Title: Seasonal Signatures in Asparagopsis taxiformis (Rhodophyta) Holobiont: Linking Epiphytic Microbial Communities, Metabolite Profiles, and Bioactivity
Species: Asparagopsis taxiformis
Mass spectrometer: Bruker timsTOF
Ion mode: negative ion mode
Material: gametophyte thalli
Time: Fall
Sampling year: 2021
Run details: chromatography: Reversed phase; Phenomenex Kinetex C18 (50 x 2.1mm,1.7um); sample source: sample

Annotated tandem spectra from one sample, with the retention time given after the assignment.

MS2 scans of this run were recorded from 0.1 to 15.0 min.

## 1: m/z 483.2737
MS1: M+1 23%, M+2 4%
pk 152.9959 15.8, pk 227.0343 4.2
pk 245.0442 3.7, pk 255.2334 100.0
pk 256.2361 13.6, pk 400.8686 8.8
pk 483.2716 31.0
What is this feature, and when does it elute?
[M-H]- of LPG 16:0, C22H45O9P (rule-based lipid annotation). The spectrum gives chain length, not branching or attachment site. Retention time: 7.2 min.
Peak assignments: 483.2716 = precursor; 255.2334 = C16H31O2-; 152.9959 = C3H6O5P-

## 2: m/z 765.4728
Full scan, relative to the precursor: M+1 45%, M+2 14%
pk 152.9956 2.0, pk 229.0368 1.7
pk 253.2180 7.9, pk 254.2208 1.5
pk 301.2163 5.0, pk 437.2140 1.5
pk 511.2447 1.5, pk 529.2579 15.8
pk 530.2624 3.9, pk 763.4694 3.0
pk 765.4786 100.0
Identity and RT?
PG 16:1_20:5, C42H71O10P, [M-H]-; phosphatidylglycerol (or its isomer BMP) by its class-specific fragments. Retention time: 9.5 min.
Peak assignments: 765.4786 = precursor; 529.2579 = C26H42O9P-; 301.2163 = C20H29O2-; 253.2180 = C16H29O2-; 152.9956 = C3H6O5P-

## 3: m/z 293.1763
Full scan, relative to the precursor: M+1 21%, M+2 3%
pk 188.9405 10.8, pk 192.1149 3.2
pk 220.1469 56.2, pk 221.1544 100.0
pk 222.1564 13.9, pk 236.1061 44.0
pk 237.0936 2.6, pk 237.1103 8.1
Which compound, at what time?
Ion formula C17H25O4-; adduct and structure open. (p = 1.00). Retention time: 13.7 min.
Peak assignments: 236.1061 = C13H16O4-•; 221.1544 = C14H21O2- (loss of C3H4O2); 220.1469 = C14H20O2-•

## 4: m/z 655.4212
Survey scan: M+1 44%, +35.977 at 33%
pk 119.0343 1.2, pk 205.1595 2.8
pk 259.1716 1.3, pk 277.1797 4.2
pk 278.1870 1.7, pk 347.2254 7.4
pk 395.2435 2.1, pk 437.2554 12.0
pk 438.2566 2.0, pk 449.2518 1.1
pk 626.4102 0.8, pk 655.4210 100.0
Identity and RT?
Ion C39H59O8-, likely [M-H]- of C39H60O8; structure open. Likely class: Benzene and substituted derivatives. (p = 0.98). Retention time: 9.1 min.
Peak assignments: 655.4210 = precursor; 437.2554 = C24H37O7-; 395.2435 = C22H35O6-; 205.1595 = C14H21O-; 119.0343 = C4H7O4-
Ranked candidates for C39H60O8 [M-H]-: 60% CC(C)(C)c1cc(CCC(=O)OCC(CO)(CO)COC(=O)CCc2cc(C(C)(C)C)c(O)c(C(C)(C)C)c2)cc(C(C)(C)C)c1O; 40% something else

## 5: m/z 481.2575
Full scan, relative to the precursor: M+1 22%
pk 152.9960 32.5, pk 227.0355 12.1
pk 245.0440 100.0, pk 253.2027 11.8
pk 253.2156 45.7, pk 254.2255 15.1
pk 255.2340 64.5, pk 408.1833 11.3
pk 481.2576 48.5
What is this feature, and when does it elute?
Lipid: LPG 16:1 (C22H43O9P, [M-H]-). Retention time: 7.1 min.
Peak assignments: 481.2576 = precursor; 255.2340 = C16H31O2-; 245.0440 = C6H14O8P-; 152.9960 = C3H6O5P-

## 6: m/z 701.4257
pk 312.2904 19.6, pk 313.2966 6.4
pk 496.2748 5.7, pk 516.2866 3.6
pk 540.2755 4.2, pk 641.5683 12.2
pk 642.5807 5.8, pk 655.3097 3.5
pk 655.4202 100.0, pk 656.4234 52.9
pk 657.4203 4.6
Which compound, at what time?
Ion formula C40H61O10-; adduct and structure open. Likely class: Benzene and substituted derivatives. Another ion of the same compound would help confirm this. (p = 0.95). Retention time: 9.1 min.
Peak assignments: 655.4202 = C39H59O8- (loss of CH2O2)

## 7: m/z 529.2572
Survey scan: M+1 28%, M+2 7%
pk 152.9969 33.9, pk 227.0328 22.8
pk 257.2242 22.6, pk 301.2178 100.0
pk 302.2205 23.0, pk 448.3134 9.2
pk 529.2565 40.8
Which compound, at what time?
[M-H]- of LPG 20:5, C26H43O9P (rule-based lipid annotation). Retention time: 6.8 min.
Peak assignments: 529.2565 = precursor; 301.2178 = C20H29O2-; 227.0328 = C6H12O7P-; 152.9969 = C3H6O5P-
